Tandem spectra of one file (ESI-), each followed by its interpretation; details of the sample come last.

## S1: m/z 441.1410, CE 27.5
59.014 | 10000 <C2H3O2->
71.014 | 1100 <C3H3O2->
73.029 | 380
85.030 | 510 <C4H5O2->
89.024 | 260
101.024 | 830 <C4H5O3->
113.025 | 370
121.030 | 480 <C7H5O2->
135.045 | 230
161.045 | 250
251.113 | 1130 <C10H19O7->
293.123 | 730
381.121 | 220
Interpretation: Ion C20H25O11-, likely [M-H]- of C20H26O11; structure open. Confidence 0.97.

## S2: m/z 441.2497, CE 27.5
59.014 | 10000 <C2H3O2->
71.014 | 440 <C3H3O2->
89.025 | 350
101.024 | 210
Interpretation: Ion C23H37O8-, likely [M-H]- of C23H38O8; structure open. Confidence 0.93.

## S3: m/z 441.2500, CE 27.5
59.014 | 10000 <C2H3O2->
71.014 | 720 <C3H3O2->
73.030 | 940 <C3H5O2->
83.014 | 290
85.030 | 230
88.988 | 1140 <C2HO4->
89.025 | 570 <C3H5O3->
101.025 | 470 <C4H5O3->
119.036 | 250
119.050 | 320
135.046 | 340
138.043 | 220
176.986 | 210
233.117 | 440
351.215 | 400
405.144 | 270
Interpretation: Ion C23H37O8-, likely [M-H]- of C23H38O8; structure open. Confidence 0.90.

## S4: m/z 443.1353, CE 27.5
59.014 | 320 <C2H3O2->
65.003 | 250 <C4HO->
93.035 | 460 <C6H5O->
117.035 | 2529 <C8H5O->
119.050 | 190 <C8H7O->
135.046 | 230 <C8H7O2->
149.061 | 410 <C9H9O2->
161.061 | 200 <C10H9O2->
163.041 | 170 <C9H7O3->
183.045 | 210 <C12H7O2->
185.024 | 270
189.056 | 1010 <C11H9O3->
203.071 | 520 <C12H11O3->
214.064 | 180
215.071 | 240 <C13H11O3->
217.050 | 220 <C12H9O4->
227.035 | 290 <C13H7O4->
230.022 | 260
231.067 | 600 <C13H11O4->
249.078 | 240 <C13H13O5->
259.061 | 360 <C14H11O5->
263.093 | 240 <C14H15O5->
291.087 | 220 <C15H15O6->
323.094 | 190 <C19H15O5->
383.115 | 490 <C21H19O7->
411.109 | 3491 <C22H19O8->
412.113 | 450
443.135 | 10000 <precursor>
Interpretation: Tentative composition C23H23O9-. Confidence 0.63.

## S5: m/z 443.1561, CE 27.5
55.019 | 520 <C3H3O->
59.014 | 10000 <C2H3O2->
61.988 | 1490
69.035 | 340
71.014 | 3831 <C3H3O2->
72.993 | 490 <C2HO3->
73.030 | 1639 <C3H5O2->
83.014 | 620 <C4H3O2->
85.030 | 3369 <C4H5O2->
87.009 | 900 <C3H3O3->
89.025 | 620 <C3H5O3->
95.014 | 750 <C5H3O2->
97.030 | 780 <C5H5O2->
99.009 | 820 <C4H3O3->
101.025 | 2400 <C4H5O3->
109.030 | 530 <C6H5O2->
112.017 | 450
113.025 | 4829 <C5H5O3->
125.024 | 610 <C6H5O3->
143.035 | 820 <C6H7O4->
161.046 | 1370 <C6H9O5->
215.056 | 340
269.103 | 1960 <C13H17O6->
311.115 | 670 <C15H19O7->
383.135 | 3821 <C18H23O9->
401.146 | 6050 <C18H25O10->
402.150 | 570
443.153 | 420 <precursor>
Interpretation: Composition C20H27O11-; not identified further. Confidence 1.00.

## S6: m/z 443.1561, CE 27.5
59.014 | 10000 <C2H3O2->
61.988 | 850
69.070 | 1940
71.014 | 2400 <C3H3O2->
73.030 | 2520 <C3H5O2->
85.030 | 700 <C4H5O2->
89.025 | 910 <C3H5O3->
93.035 | 780 <C6H5O->
101.025 | 1780 <C4H5O3->
113.025 | 1429 <C5H5O3->
119.035 | 580 <C4H7O4->
119.050 | 550 <C8H7O->
128.035 | 450
129.103 | 390
130.088 | 370
135.045 | 580 <C8H7O2->
137.024 | 590 <C7H5O3->
160.017 | 440
161.046 | 740 <C6H9O5->
161.061 | 980 <C10H9O2->
179.071 | 1770 <C10H11O3->
179.108 | 570 <C11H15O2->
313.223 | 350
323.114 | 1570 <C16H19O7->
341.124 | 490 <C16H21O8->
383.135 | 530 <C18H23O9->
399.260 | 510
443.154 | 770 <precursor>
Interpretation: Composition C20H27O11-; not identified further. Confidence 0.98.

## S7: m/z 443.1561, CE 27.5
55.019 | 510 <C3H3O->
59.014 | 10000 <C2H3O2->
71.014 | 4290 <C3H3O2->
72.993 | 580 <C2HO3->
73.030 | 1080 <C3H5O2->
79.958 | 680
83.014 | 900 <C4H3O2->
85.030 | 3240 <C4H5O2->
87.009 | 580 <C3H3O3->
89.025 | 810 <C3H5O3->
95.014 | 570 <C5H3O2->
97.030 | 800 <C5H5O2->
99.009 | 540 <C4H3O3->
101.025 | 2400 <C4H5O3->
107.014 | 540
108.022 | 640
113.025 | 3750 <C5H5O3->
123.046 | 1710 <C7H7O2->
125.025 | 910 <C6H5O3->
143.035 | 520 <C6H7O4->
151.004 | 580
161.045 | 980 <C6H9O5->
167.035 | 5571 <C8H7O4->
209.046 | 740 <C10H9O5->
269.104 | 1290 <C13H17O6->
383.135 | 3230 <C18H23O9->
401.145 | 4500 <C18H25O10->
443.155 | 5332 <precursor>
Interpretation: Composition C20H27O11-; not identified further. Likely class: Organooxygen compounds. Confidence 1.00.

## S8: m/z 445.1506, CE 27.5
57.034 | 970 <C3H5O->
59.014 | 2881 <C2H3O2->
71.014 | 1350 <C3H3O2->
89.024 | 1140 <C3H5O3->
101.024 | 840 <C4H5O3->
107.014 | 950
117.035 | 1331 <C8H5O->
119.050 | 10000 <C8H7O->
123.045 | 1180 <C7H7O2->
143.050 | 2419 <C10H7O->
145.030 | 1290 <C9H5O2->
167.035 | 1470 <C8H7O4->
181.051 | 6821 <C9H9O4->
187.040 | 5771 <C11H7O3->
189.056 | 1410 <C11H9O3->
209.046 | 960 <C10H9O5->
219.066 | 2490 <C12H11O4->
221.081 | 1310
225.077 | 2639 <C11H13O5->
255.030 | 960
283.025 | 2971
293.082 | 2460 <C18H13O4->
315.050 | 1660 <C16H11O7->
325.108 | 1899 <C19H17O5->
337.109 | 1030 <C20H17O5->
357.134 | 920 <C20H21O6->
413.124 | 2090 <C22H21O8->
445.149 | 4260 <precursor>
Interpretation: Ion C23H25O9-, likely [M-H]- of C23H26O9; structure open. Confidence 0.95.

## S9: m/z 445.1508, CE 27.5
59.014 | 6860 <C2H3O2->
71.014 | 1960 <C3H3O2->
89.025 | 1600 <C3H5O3->
101.024 | 930 <C4H5O3->
117.034 | 880 <C8H5O->
119.050 | 10000 <C8H7O->
123.045 | 880 <C7H7O2->
143.050 | 2061 <C10H7O->
145.030 | 1290 <C9H5O2->
145.062 | 1260
178.999 | 1541
181.051 | 4839 <C9H9O4->
187.040 | 5220 <C11H7O3->
189.056 | 1200 <C11H9O3->
209.118 | 1450 <C12H17O3->
219.066 | 2010 <C12H11O4->
221.082 | 1010 <C12H13O4->
225.077 | 1970 <C11H13O5->
283.025 | 2690
293.083 | 1980 <C18H13O4->
299.056 | 2710 <C16H11O6->
315.051 | 1470 <C16H11O7->
325.109 | 1980 <C19H17O5->
337.108 | 1050 <C20H17O5->
357.135 | 1030 <C20H21O6->
369.134 | 960 <C21H21O6->
413.125 | 1970 <C22H21O8->
445.150 | 3411 <precursor>
Interpretation: Ion C23H25O9-, likely [M-H]- of C23H26O9; structure open. Confidence 0.95.

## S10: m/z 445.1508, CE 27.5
59.014 | 1429 <C2H3O2->
65.003 | 460 <C4HO->
68.998 | 680 <C3HO2->
83.014 | 3501 <C4H3O2->
97.066 | 450 <C6H9O->
117.035 | 630 <C8H5O->
119.050 | 2881 <C8H7O->
133.030 | 530 <C8H5O2->
136.988 | 500
139.040 | 680 <C7H7O3->
143.050 | 930 <C10H7O->
145.029 | 850 <C9H5O2->
151.040 | 1300 <C8H7O3->
173.024 | 490
187.040 | 9971 <C11H7O3->
188.044 | 550
194.994 | 680
209.118 | 2419 <C12H17O3->
211.025 | 4519 <C9H7O6->
219.066 | 540 <C12H11O4->
255.029 | 990
283.025 | 2450
315.051 | 10000 <C16H11O7->
316.055 | 680
347.077 | 6812 <C17H15O8->
348.085 | 630
413.124 | 500 <C22H21O8->
445.155 | 2330 <precursor>
Interpretation: Tentative composition C23H25O9-. Confidence 0.61.

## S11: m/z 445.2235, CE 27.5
59.014 | 520 <C2H3O2->
71.014 | 480 <C3H3O2->
71.050 | 240
73.030 | 660 <C3H5O2->
87.045 | 1180 <C4H7O2->
97.066 | 380
100.017 | 290
101.025 | 210
101.061 | 3000 <C5H9O2->
113.061 | 3779 <C6H9O2->
115.040 | 10000 <C5H7O3->
115.077 | 3611 <C6H11O2->
116.044 | 220
119.087 | 310
125.061 | 260
129.056 | 320
143.072 | 1030 <C7H11O3->
149.097 | 340
163.076 | 1130 <C10H11O2->
171.066 | 1500 <C8H11O4->
229.160 | 280
255.139 | 310
269.046 | 240
273.150 | 2080 <C17H21O3->
327.197 | 500 <C21H27O3->
343.191 | 710 <C21H27O4->
371.186 | 1150 <C22H27O5->
445.223 | 1080 <precursor>
Interpretation: Composition C25H33O7-; not identified further. Confidence 0.99.

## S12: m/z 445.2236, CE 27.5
59.014 | 3589 <C2H3O2->
71.014 | 500 <C3H3O2->
78.959 | 530
81.087 | 510
87.045 | 1350 <C4H7O2->
96.960 | 590
101.061 | 3491 <C5H9O2->
113.061 | 3330 <C6H9O2->
115.040 | 10000 <C5H7O3->
115.077 | 4470 <C6H11O2->
119.050 | 2310 <C8H7O->
121.030 | 910 <C7H5O2->
129.056 | 640 <C6H9O3->
136.988 | 490
143.071 | 1060 <C7H11O3->
163.077 | 2371 <C10H11O2->
171.066 | 1210 <C8H11O4->
243.053 | 490
269.046 | 1120
273.149 | 2330 <C17H21O3->
288.284 | 530
327.200 | 700
371.187 | 1429 <C22H27O5->
445.221 | 1940 <precursor>
Interpretation: Composition C25H33O7-; not identified further. Confidence 0.99.

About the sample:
Source given for the study: Scutellaria barbata
Acquired on: Q Exactive
Dataset: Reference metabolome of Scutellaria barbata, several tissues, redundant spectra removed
